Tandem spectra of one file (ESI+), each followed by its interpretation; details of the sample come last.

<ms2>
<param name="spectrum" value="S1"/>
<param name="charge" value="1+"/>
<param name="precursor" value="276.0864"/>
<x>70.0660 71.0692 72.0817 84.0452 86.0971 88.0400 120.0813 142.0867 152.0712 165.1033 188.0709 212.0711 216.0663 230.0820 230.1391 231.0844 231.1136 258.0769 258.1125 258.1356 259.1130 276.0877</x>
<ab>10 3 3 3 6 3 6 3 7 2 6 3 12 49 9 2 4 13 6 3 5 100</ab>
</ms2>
Composition C14H14NO5+; not identified further. (p = 1.00). Observed at 7.5 min.
Assigned peaks: 276.0877: C14H14NO5+ (precursor) | 258.0769: C14H12NO4+ (H2O lost) | 230.0820: C13H12NO3+ (CH2O2 lost) | 216.0663: C12H10NO3+ (C2H4O2 lost) | 212.0711: C13H10NO2+ (CH2O2 + H2O lost) | 188.0709: C11H10NO2+ (C3H4O3 lost) | 152.0712: C8H10NO2+ | 120.0813: C8H10N+ | 88.0400: C3H6NO2+ | 84.0452: C4H6NO+ | 70.0660: C4H8N+

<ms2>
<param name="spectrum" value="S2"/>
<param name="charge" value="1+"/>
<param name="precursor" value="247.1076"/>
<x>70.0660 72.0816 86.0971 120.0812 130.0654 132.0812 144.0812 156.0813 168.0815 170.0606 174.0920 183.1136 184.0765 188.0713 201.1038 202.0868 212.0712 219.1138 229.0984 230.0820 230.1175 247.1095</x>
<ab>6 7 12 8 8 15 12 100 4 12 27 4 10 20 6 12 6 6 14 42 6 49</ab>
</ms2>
Composition C13H15N2O3+; not identified further. Possibly formed in the source. (p = 1.00). Observed at 7.1 min.
Assigned peaks: 247.1095: C13H15N2O3+ (precursor) | 230.0820: C13H12NO3+ (NH3 lost) | 229.0984: C13H13N2O2+ (H2O lost) | 219.1138: C12H15N2O2+ (CO lost) | 212.0712: C13H10NO2+ (H2O + NH3 lost) | 202.0868: C12H12NO2+ (CH3NO lost) | 201.1038: C12H13N2O+ (CH2O2 lost) | 188.0713: C11H10NO2+ (C2H5NO lost) | 184.0765: C12H10NO+ (CH5NO2 lost) | 174.0920: C11H12NO+ (C2H3NO2 lost) | 170.0606: C11H8NO+ (C2H7NO2 lost) | 168.0815: C12H10N+ (CH5NO3 lost) | 156.0813: C11H10N+ (C2H5NO3 lost) | 144.0812: C10H10N+ | 132.0812: C9H10N+ | 130.0654: C9H8N+ | 120.0812: C8H10N+ | 72.0816: C4H10N+ | 70.0660: C4H8N+

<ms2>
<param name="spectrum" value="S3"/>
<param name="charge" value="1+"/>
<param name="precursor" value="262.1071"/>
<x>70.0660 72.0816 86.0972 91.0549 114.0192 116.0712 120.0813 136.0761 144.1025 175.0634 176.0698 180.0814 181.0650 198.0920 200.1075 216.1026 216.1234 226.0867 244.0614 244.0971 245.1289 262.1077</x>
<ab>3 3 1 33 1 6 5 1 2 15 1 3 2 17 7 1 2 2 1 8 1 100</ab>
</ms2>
Ion C14H16NO4+, likely [M+H]+ of C14H15NO4; structure open. (p = 0.95). Observed at 7.2 min.
Assigned peaks: 262.1077: C14H16NO4+ (precursor) | 244.0971: C14H14NO3+ (H2O lost) | 226.0867: C14H12NO2+ (2 H2O lost) | 200.1075: C13H14NO+ (CH2O3 lost) | 198.0920: C13H12NO+ (CH2O2 + H2O lost) | 181.0650: C13H9O+ (CH7NO3 lost) | 180.0814: C13H10N+ (CH6O4 lost) | 175.0634: C10H9NO2+• | 120.0813: C8H10N+ | 116.0712: C5H10NO2+ | 91.0549: C7H7+ | 72.0816: C4H10N+ | 70.0660: C4H8N+

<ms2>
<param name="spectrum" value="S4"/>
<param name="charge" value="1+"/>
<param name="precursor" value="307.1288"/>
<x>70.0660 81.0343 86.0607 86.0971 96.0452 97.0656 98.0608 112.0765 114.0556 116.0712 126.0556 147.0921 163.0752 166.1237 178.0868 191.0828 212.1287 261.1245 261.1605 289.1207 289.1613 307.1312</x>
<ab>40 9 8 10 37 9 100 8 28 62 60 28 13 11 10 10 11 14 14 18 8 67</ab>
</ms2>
Composition C15H19N2O5+; not identified further. (p = 1.00). Observed at 7.1 min.
Assigned peaks: 307.1312: C15H19N2O5+ (precursor) | 289.1207: C15H17N2O4+ (H2O lost) | 261.1245: C14H17N2O3+ (CH2O2 lost) | 191.0828: C10H11N2O2+ | 178.0868: C10H12NO2+ | 166.1237: C10H16NO+ | 163.0752: C10H11O2+ | 147.0921: C9H11N2+ | 126.0556: C6H8NO2+ | 116.0712: C5H10NO2+ | 114.0556: C5H8NO2+ | 112.0765: C6H10NO+ | 98.0608: C5H8NO+ | 97.0656: C6H9O+ | 96.0452: C5H6NO+ | 86.0971: C5H12N+ | 86.0607: C4H8NO+ | 81.0343: C5H5O+ | 70.0660: C4H8N+

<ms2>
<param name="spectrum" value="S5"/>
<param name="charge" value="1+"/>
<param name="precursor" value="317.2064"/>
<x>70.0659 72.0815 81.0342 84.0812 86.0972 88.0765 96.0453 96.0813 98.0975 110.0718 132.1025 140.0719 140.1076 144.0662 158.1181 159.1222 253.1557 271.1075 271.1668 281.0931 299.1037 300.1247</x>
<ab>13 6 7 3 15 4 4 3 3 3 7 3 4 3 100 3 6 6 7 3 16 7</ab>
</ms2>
Ion C15H29N2O5+, likely [M+H]+ of C15H28N2O5; structure open. (p = 0.92). Observed at 7.4 min.
Assigned peaks: 271.1668: C13H23N2O4+ (C2H6O lost) | 253.1557: C13H21N2O3+ (C2H8O2 lost) | 158.1181: C8H16NO2+ | 132.1025: C6H14NO2+ | 96.0453: C5H6NO+ | 86.0972: C5H12N+ | 81.0342: C5H5O+ | 72.0815: C4H10N+ | 70.0659: C4H8N+

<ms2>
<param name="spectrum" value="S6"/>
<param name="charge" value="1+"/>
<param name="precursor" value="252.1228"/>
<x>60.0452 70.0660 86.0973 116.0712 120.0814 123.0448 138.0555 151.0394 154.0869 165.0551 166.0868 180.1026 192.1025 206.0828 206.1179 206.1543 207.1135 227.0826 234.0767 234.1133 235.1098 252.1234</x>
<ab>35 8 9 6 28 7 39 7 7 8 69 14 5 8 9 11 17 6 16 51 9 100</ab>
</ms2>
Composition C13H18NO4+; not identified further. Likely class: Carboxylic acids and derivatives. (p = 1.00). Observed at 7.5 min.
Assigned peaks: 252.1234: C13H18NO4+ (precursor) | 234.1133: C13H16NO3+ (H2O lost) | 206.1179: C12H16NO2+ (CH2O2 lost) | 206.0828: C11H12NO3+ (C2H6O lost) | 192.1025: C11H14NO2+ (C2H4O2 lost) | 180.1026: C10H14NO2+ (C3H4O2 lost) | 166.0868: C9H12NO2+ (C4H6O2 lost) | 165.0551: C9H9O3+ (C4H9NO lost) | 154.0869: C8H12NO2+ (C5H6O2 lost) | 151.0394: C8H7O3+ | 138.0555: C7H8NO2+ | 123.0448: C7H7O2+ | 120.0814: C8H10N+ | 116.0712: C5H10NO2+ | 86.0973: C5H12N+ | 70.0660: C4H8N+ | 60.0452: C2H6NO+

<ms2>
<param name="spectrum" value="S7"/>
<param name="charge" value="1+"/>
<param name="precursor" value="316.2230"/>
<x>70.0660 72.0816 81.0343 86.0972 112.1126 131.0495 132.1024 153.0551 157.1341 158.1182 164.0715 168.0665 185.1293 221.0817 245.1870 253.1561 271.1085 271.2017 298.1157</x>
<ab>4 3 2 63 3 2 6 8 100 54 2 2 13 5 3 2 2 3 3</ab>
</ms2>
Ion C15H30N3O4+, likely [M+H]+ of C15H29N3O4; structure open. (p = 0.99). Observed at 7.7 min.
Assigned peaks: 185.1293: C9H17N2O2+ | 158.1182: C8H16NO2+ | 157.1341: C8H17N2O+ | 153.0551: C8H9O3+ | 132.1024: C6H14NO2+ | 86.0972: C5H12N+

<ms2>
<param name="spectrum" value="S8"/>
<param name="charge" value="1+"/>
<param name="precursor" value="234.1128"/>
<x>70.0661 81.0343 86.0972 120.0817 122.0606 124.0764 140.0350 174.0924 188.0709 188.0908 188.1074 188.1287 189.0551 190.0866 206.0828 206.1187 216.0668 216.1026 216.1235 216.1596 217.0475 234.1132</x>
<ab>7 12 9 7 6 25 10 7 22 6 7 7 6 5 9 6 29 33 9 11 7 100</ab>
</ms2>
Composition C13H16NO3+; not identified further. (p = 0.99). Observed at 7.7 min.
Assigned peaks: 234.1132: C13H16NO3+ (precursor) | 216.1026: C13H14NO2+ (H2O lost) | 206.1187: C12H16NO2+ (CO lost) | 206.0828: C11H12NO3+ (C2H4 lost) | 190.0866: C11H12NO2+ (C2H4O lost) | 189.0551: C11H9O3+ (C2H7N lost) | 188.1074: C12H14NO+ (CH2O2 lost) | 188.0709: C11H10NO2+ (C2H6O lost) | 174.0924: C11H12NO+ (C2H4O2 lost) | 140.0350: C6H6NO3+ (C7H10 lost) | 124.0764: C7H10NO+ | 122.0606: C7H8NO+ | 120.0817: C8H10N+ | 86.0972: C5H12N+ | 81.0343: C5H5O+ | 70.0661: C4H8N+

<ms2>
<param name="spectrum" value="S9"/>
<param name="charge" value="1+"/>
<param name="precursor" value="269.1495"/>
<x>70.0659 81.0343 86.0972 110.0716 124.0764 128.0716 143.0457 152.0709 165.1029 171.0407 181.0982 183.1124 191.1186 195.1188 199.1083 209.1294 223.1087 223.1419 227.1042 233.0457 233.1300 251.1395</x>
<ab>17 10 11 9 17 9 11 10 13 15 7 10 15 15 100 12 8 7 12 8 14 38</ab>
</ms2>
Composition C13H21N2O4+; not identified further. (p = 0.99). Observed at 7.4 min.
Assigned peaks: 251.1395: C13H19N2O3+ (H2O lost) | 233.1300: C13H17N2O2+ (2 H2O lost) | 227.1042: C10H15N2O4+ (C3H6 lost) | 223.1087: C11H15N2O3+ (C2H6O lost) | 209.1294: C11H17N2O2+ (C2H4O2 lost) | 199.1083: C9H15N2O3+ (C4H6O lost) | 191.1186: C11H15N2O+ (C2H6O3 lost) | 181.0982: C9H13N2O2+ (C4H8O2 lost) | 171.0407: C6H7N2O4+ (C7H14 lost) | 165.1029: C9H13N2O+ | 152.0709: C8H10NO2+ | 143.0457: C5H7N2O3+ | 128.0716: C6H10NO2+ | 124.0764: C7H10NO+ | 86.0972: C5H12N+ | 81.0343: C5H5O+ | 70.0659: C4H8N+

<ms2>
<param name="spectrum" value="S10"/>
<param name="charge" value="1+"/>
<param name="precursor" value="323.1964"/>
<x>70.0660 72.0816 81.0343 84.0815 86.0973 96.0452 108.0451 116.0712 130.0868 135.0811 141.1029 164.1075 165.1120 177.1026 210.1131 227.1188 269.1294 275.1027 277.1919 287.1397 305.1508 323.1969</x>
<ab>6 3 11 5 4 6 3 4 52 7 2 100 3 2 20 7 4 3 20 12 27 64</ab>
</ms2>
Composition C17H27N2O4+; not identified further. (p = 0.97). Observed at 7.4 min.
Assigned peaks: 323.1969: C17H27N2O4+ (precursor) | 277.1919: C16H25N2O2+ (CH2O2 lost) | 227.1188: C14H15N2O+ (C3H12O3 lost) | 210.1131: C11H16NO3+ | 164.1075: C10H14NO+ | 135.0811: C9H11O+ | 130.0868: C6H12NO2+ | 96.0452: C5H6NO+ | 86.0973: C5H12N+ | 84.0815: C5H10N+ | 81.0343: C5H5O+ | 70.0660: C4H8N+

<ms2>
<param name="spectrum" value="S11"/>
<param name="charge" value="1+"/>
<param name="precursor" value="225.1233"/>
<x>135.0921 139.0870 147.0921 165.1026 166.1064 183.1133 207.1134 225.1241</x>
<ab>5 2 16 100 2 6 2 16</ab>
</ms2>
Ion C11H17N2O3+, likely [M+H]+ of C11H16N2O3; structure open. (p = 0.94). Observed at 7.6 min.
Assigned peaks: 225.1241: C11H17N2O3+ (precursor) | 183.1133: C9H15N2O2+ (C2H2O lost) | 165.1026: C9H13N2O+ (C2H4O2 lost) | 147.0921: C9H11N2+ (C2H6O3 lost) | 135.0921: C8H11N2+ (C3H6O3 lost)

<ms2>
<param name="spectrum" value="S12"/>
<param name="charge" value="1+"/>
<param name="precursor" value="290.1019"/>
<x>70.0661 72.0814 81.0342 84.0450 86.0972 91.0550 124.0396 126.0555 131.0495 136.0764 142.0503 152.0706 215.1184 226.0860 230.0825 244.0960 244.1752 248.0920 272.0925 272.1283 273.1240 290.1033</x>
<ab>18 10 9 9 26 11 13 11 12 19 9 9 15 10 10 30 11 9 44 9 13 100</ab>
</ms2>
Composition C15H16NO5+; not identified further. (p = 0.95). Observed at 7.3 min.
Chance of each structure for C15H15NO5 [M+H]+: Actiketal, Cc1cc(C)c2c(c1)C(=O)C(O)(C1CC(=O)N=C(O)C1)O2, p=0.15 | not listed, p=0.85
Assigned peaks: 290.1033: C15H16NO5+ (precursor) | 272.0925: C15H14NO4+ (H2O lost) | 248.0920: C13H14NO4+ (C2H2O lost) | 230.0825: C13H12NO3+ (C2H4O2 lost) | 152.0706: C8H10NO2+ | 142.0503: C6H8NO3+ | 136.0764: C8H10NO+ | 131.0495: C9H7O+ | 126.0555: C6H8NO2+ | 124.0396: C6H6NO2+ | 91.0550: C7H7+ | 84.0450: C4H6NO+ | 81.0342: C5H5O+ | 72.0814: C4H10N+ | 70.0661: C4H8N+

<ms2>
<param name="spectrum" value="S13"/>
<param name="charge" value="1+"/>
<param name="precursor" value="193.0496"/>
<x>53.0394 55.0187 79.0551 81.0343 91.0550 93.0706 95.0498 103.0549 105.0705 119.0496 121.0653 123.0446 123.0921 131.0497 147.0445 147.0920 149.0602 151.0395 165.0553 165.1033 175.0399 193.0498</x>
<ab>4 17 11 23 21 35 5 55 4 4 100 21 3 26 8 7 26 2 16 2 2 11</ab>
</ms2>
Level 3: related to the [M+H-H2O]+ ion of Genipin, COC(=O)C1=COC(O)C2C(CO)=CCC12, with -CH4 (-16.0313 Da). That gives C10H9O4+. Treat the relationship as a lead only. Observed at 7.4 min.
Assigned peaks: 193.0498: C10H9O4+ (precursor) | 175.0399: C10H7O3+ (H2O lost) | 165.0553: C9H9O3+ (CO lost) | 151.0395: C8H7O3+ (C2H2O lost) | 149.0602: C9H9O2+ (CO2 lost) | 147.0445: C9H7O2+ (CH2O2 lost) | 131.0497: C9H7O+ (CH2O3 lost) | 121.0653: C8H9O+ (C2O3 lost) | 119.0496: C8H7O+ (C2H2O3 lost) | 105.0705: C8H9+ (C2O4 lost) | 103.0549: C8H7+ (C2H2O4 lost) | 95.0498: C6H7O+ (C4H2O3 lost) | 93.0706: C7H9+ (C3O4 lost) | 91.0550: C7H7+ | 81.0343: C5H5O+ | 79.0551: C6H7+ | 55.0187: C3H3O+ | 53.0394: C4H5+

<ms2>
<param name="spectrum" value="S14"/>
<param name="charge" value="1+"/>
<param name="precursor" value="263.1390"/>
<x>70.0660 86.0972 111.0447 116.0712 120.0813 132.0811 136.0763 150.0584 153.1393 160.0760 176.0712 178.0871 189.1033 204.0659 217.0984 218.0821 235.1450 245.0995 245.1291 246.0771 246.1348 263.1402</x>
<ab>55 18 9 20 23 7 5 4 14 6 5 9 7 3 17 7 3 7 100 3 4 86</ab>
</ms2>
Composition C14H19N2O3+; not identified further. (p = 0.99). Observed at 7.7 min.
Assigned peaks: 263.1402: C14H19N2O3+ (precursor) | 245.1291: C14H17N2O2+ (H2O lost) | 218.0821: C12H12NO3+ (C2H7N lost) | 217.0984: C12H13N2O2+ (C2H6O lost) | 189.1033: C11H13N2O+ (C3H6O2 lost) | 178.0871: C10H12NO2+ (C4H7NO lost) | 176.0712: C10H10NO2+ (C4H9NO lost) | 160.0760: C10H10NO+ | 136.0763: C8H10NO+ | 132.0811: C9H10N+ | 120.0813: C8H10N+ | 116.0712: C5H10NO2+ | 111.0447: C6H7O2+ | 86.0972: C5H12N+ | 70.0660: C4H8N+

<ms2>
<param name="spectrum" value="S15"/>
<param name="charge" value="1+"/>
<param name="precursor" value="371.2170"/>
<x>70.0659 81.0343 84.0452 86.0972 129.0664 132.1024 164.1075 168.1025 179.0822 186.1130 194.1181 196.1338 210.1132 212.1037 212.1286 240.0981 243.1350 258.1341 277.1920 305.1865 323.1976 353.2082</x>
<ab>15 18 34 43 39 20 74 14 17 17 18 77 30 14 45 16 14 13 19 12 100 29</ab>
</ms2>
Composition C18H31N2O6+; not identified further. (p = 0.99). Observed at 7.3 min.
Assigned peaks: 353.2082: C18H29N2O5+ (H2O lost) | 323.1976: C17H27N2O4+ (CH4O2 lost) | 305.1865: C17H25N2O3+ (CH6O3 lost) | 277.1920: C16H25N2O2+ (C2H6O4 lost) | 258.1341: C12H20NO5+ | 243.1350: C11H19N2O4+ | 212.1286: C11H18NO3+ | 210.1132: C11H16NO3+ | 196.1338: C11H18NO2+ | 194.1181: C11H16NO2+ | 186.1130: C9H16NO3+ | 179.0822: C9H11N2O2+ | 168.1025: C9H14NO2+ | 164.1075: C10H14NO+ | 132.1024: C6H14NO2+ | 129.0664: C5H9N2O2+ | 86.0972: C5H12N+ | 84.0452: C4H6NO+ | 81.0343: C5H5O+ | 70.0659: C4H8N+

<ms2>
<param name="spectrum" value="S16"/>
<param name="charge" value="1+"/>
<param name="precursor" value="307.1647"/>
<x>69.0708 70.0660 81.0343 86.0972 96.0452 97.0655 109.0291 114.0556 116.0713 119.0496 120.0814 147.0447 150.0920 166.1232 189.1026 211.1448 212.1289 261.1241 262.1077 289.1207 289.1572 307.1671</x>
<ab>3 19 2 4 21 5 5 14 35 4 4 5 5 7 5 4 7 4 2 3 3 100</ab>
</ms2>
Composition C16H23N2O4+; not identified further. Likely class: Carboxylic acids and derivatives. (p = 0.94). Observed at 7.7 min.
Assigned peaks: 307.1671: C16H23N2O4+ (precursor) | 262.1077: C14H16NO4+ (C2H7N lost) | 261.1241: C14H17N2O3+ (C2H6O lost) | 212.1289: C11H18NO3+ (C5H5NO lost) | 211.1448: C11H19N2O2+ (C5H4O2 lost) | 189.1026: C11H13N2O+ | 166.1232: C10H16NO+ | 150.0920: C9H12NO+ | 147.0447: C9H7O2+ | 120.0814: C8H10N+ | 119.0496: C8H7O+ | 116.0713: C5H10NO2+ | 114.0556: C5H8NO2+ | 109.0291: C6H5O2+ | 97.0655: C6H9O+ | 96.0452: C5H6NO+ | 86.0972: C5H12N+ | 81.0343: C5H5O+ | 70.0660: C4H8N+ | 69.0708: C5H9+

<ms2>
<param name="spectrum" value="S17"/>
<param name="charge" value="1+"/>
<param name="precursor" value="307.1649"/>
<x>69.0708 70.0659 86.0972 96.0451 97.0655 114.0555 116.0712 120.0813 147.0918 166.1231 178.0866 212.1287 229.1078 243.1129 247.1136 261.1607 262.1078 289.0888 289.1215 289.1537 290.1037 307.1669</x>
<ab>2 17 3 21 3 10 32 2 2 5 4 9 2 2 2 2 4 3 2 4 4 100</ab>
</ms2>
Composition C16H23N2O4+; not identified further. (p = 0.94). Observed at 7.3 min.
Assigned peaks: 307.1669: C16H23N2O4+ (precursor) | 262.1078: C14H16NO4+ (C2H7N lost) | 261.1607: C15H21N2O2+ (CH2O2 lost) | 212.1287: C11H18NO3+ (C5H5NO lost) | 178.0866: C10H12NO2+ | 166.1231: C10H16NO+ | 147.0918: C9H11N2+ | 120.0813: C8H10N+ | 116.0712: C5H10NO2+ | 114.0555: C5H8NO2+ | 97.0655: C6H9O+ | 96.0451: C5H6NO+ | 86.0972: C5H12N+ | 70.0659: C4H8N+ | 69.0708: C5H9+

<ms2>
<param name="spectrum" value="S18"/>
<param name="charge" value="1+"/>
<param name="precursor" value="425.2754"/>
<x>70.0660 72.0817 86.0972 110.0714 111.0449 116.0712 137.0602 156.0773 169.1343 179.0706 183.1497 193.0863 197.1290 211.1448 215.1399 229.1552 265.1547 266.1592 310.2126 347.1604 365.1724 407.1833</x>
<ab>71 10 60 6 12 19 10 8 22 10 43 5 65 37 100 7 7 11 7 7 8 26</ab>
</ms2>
Ion C21H37N4O5+, likely [M+H]+ of C21H36N4O5; structure open. (p = 1.00). Observed at 7.6 min.
Assigned peaks: 229.1552: C11H21N2O3+ | 215.1399: C10H19N2O3+ | 211.1448: C11H19N2O2+ | 197.1290: C10H17N2O2+ | 193.0863: C11H13O3+ | 183.1497: C10H19N2O+ | 179.0706: C10H11O3+ | 169.1343: C9H17N2O+ | 156.0773: C6H10N3O2+ | 137.0602: C8H9O2+ | 116.0712: C5H10NO2+ | 111.0449: C6H7O2+ | 110.0714: C5H8N3+ | 86.0972: C5H12N+ | 72.0817: C4H10N+ | 70.0660: C4H8N+

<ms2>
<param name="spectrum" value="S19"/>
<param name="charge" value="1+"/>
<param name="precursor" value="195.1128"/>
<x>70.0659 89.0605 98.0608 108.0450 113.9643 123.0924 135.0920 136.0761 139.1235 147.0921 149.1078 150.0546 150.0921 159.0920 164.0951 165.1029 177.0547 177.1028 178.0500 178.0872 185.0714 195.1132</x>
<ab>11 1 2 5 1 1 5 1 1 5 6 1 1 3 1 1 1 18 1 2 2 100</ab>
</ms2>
Composition C10H15N2O2+; not identified further. (p = 0.99). Observed at 7.4 min.
Assigned peaks: 195.1132: C10H15N2O2+ (precursor) | 178.0872: C10H12NO2+ (NH3 lost) | 177.1028: C10H13N2O+ (H2O lost) | 159.0920: C10H11N2+ (2 H2O lost) | 149.1078: C9H13N2+ (CH2O2 lost) | 147.0921: C9H11N2+ (CH4O2 lost) | 136.0761: C8H10NO+ (C2H5NO lost) | 135.0920: C8H11N2+ (C2H4O2 lost) | 108.0450: C6H6NO+ (C4H9NO lost) | 98.0608: C5H8NO+ (C5H7NO lost) | 70.0659: C4H8N+

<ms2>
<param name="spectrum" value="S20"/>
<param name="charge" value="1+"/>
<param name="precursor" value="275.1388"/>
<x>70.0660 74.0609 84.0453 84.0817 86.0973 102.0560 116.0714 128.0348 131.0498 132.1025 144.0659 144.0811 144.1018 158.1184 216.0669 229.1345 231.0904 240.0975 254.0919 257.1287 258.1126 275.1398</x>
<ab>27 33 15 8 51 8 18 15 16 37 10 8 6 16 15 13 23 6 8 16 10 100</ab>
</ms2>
Composition C15H19N2O3+; not identified further. (p = 0.97). Observed at 7.7 min.
Assigned peaks: 275.1398: C15H19N2O3+ (precursor) | 258.1126: C15H16NO3+ (NH3 lost) | 257.1287: C15H17N2O2+ (H2O lost) | 231.0904: C13H13NO3+• | 229.1345: C14H17N2O+ (CH2O2 lost) | 216.0669: C12H10NO3+ (C3H9N lost) | 144.1018: C7H14NO2+ | 144.0811: C10H10N+ | 144.0659: C6H10NO3+ | 132.1025: C6H14NO2+ | 131.0498: C9H7O+ | 128.0348: C5H6NO3+ | 116.0714: C5H10NO2+ | 102.0560: C4H8NO2+ | 86.0973: C5H12N+ | 84.0817: C5H10N+ | 84.0453: C4H6NO+ | 74.0609: C3H8NO+ | 70.0660: C4H8N+

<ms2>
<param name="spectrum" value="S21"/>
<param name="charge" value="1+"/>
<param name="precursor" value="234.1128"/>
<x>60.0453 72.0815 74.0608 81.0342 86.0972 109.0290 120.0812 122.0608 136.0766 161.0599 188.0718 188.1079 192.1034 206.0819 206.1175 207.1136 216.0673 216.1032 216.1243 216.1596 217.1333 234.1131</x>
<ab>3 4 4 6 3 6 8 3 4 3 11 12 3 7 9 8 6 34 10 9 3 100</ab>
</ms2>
Composition C13H16NO3+; not identified further. (p = 0.99). Observed at 7.1 min.
Assigned peaks: 234.1131: C13H16NO3+ (precursor) | 216.1032: C13H14NO2+ (H2O lost) | 206.0819: C11H12NO3+ (C2H4 lost) | 192.1034: C11H14NO2+ (C2H2O lost) | 188.1079: C12H14NO+ (CH2O2 lost) | 188.0718: C11H10NO2+ (C2H6O lost) | 161.0599: C10H9O2+ (C3H7NO lost) | 136.0766: C8H10NO+ (C5H6O2 lost) | 122.0608: C7H8NO+ | 120.0812: C8H10N+ | 109.0290: C6H5O2+ | 86.0972: C5H12N+ | 81.0342: C5H5O+ | 74.0608: C3H8NO+ | 72.0815: C4H10N+ | 60.0453: C2H6NO+

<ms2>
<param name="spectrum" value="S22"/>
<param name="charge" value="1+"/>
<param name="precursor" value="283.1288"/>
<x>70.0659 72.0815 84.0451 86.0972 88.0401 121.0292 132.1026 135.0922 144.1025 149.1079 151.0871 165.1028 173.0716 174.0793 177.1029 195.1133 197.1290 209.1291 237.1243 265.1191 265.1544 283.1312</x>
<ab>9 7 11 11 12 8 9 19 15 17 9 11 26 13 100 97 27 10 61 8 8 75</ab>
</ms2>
Composition C13H19N2O5+; not identified further. (p = 0.99). Observed at 7.5 min.
Assigned peaks: 283.1312: C13H19N2O5+ (precursor) | 265.1191: C13H17N2O4+ (H2O lost) | 237.1243: C12H17N2O3+ (CH2O2 lost) | 209.1291: C11H17N2O2+ (C2H2O3 lost) | 197.1290: C10H17N2O2+ (C3H2O3 lost) | 195.1133: C10H15N2O2+ (C3H4O3 lost) | 177.1029: C10H13N2O+ | 174.0793: C10H10N2O+• | 173.0716: C10H9N2O+ | 165.1028: C9H13N2O+ | 151.0871: C8H11N2O+ | 149.1079: C9H13N2+ | 144.1025: C7H14NO2+ | 135.0922: C8H11N2+ | 132.1026: C6H14NO2+ | 121.0292: C7H5O2+ | 88.0401: C3H6NO2+ | 86.0972: C5H12N+ | 84.0451: C4H6NO+ | 72.0815: C4H10N+ | 70.0659: C4H8N+

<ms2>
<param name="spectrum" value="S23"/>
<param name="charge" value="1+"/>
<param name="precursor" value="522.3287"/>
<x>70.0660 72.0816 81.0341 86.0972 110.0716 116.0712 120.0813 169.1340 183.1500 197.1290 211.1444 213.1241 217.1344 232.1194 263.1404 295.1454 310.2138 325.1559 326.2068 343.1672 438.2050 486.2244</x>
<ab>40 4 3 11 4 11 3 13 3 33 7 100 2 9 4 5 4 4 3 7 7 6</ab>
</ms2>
Ion C26H44N5O6+, likely [M+H]+ of C26H43N5O6; structure open. (p = 0.99). Observed at 7.5 min.
Assigned peaks: 310.2138: C16H28N3O3+ | 263.1404: C14H19N2O3+ | 213.1241: C10H17N2O3+ | 211.1444: C11H19N2O2+ | 197.1290: C10H17N2O2+ | 169.1340: C9H17N2O+ | 116.0712: C5H10NO2+ | 110.0716: C5H8N3+ | 86.0972: C5H12N+ | 70.0660: C4H8N+

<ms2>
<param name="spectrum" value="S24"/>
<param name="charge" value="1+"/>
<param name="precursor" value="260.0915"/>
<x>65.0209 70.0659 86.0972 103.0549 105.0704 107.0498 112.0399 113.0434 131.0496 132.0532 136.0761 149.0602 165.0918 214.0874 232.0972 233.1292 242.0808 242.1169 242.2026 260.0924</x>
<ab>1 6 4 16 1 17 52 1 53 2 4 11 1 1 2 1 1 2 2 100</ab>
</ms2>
Composition C14H14NO4+; not identified further. (p = 0.98). Observed at 7.7 min.
Assigned peaks: 260.0924: C14H14NO4+ (precursor) | 149.0602: C9H9O2+ | 136.0761: C8H10NO+ | 131.0496: C9H7O+ | 112.0399: C5H6NO2+ | 107.0498: C7H7O+ | 103.0549: C8H7+ | 70.0659: C4H8N+

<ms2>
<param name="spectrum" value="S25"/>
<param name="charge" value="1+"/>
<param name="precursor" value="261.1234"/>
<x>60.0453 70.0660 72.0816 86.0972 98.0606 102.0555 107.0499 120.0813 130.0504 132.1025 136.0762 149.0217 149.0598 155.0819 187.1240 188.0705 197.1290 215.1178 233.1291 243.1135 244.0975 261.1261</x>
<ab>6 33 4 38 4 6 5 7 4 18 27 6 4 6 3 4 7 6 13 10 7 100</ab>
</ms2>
Composition C14H17N2O3+; not identified further. Likely class: Carboxylic acids and derivatives. Possibly formed in the source. (p = 1.00). Observed at 7.4 min.
Assigned peaks: 261.1261: C14H17N2O3+ (precursor) | 244.0975: C14H14NO3+ (NH3 lost) | 243.1135: C14H15N2O2+ (H2O lost) | 233.1291: C13H17N2O2+ (CO lost) | 188.0705: C11H10NO2+ (C3H7NO lost) | 187.1240: C12H15N2+ (C2H2O3 lost) | 155.0819: C7H11N2O2+ | 149.0598: C9H9O2+ | 136.0762: C8H10NO+ | 130.0504: C5H8NO3+ | 120.0813: C8H10N+ | 107.0499: C7H7O+ | 102.0555: C4H8NO2+ | 98.0606: C5H8NO+ | 86.0972: C5H12N+ | 72.0816: C4H10N+ | 70.0660: C4H8N+ | 60.0453: C2H6NO+

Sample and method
Source given for the study: cereal vinegar sediment (food)
Mass spectrometer: Q Exactive HF-X
Preparation in this study: 100 mg sediment extracted with 80% methanol containing 2-chlorophenylalanine, bead grinding, ultrasonication, centrifugation, 0.22 um filtration. Vanquish UHPLC, HSS T3 column, Q Exactive HF-X, positive mode, DDA HCD.
This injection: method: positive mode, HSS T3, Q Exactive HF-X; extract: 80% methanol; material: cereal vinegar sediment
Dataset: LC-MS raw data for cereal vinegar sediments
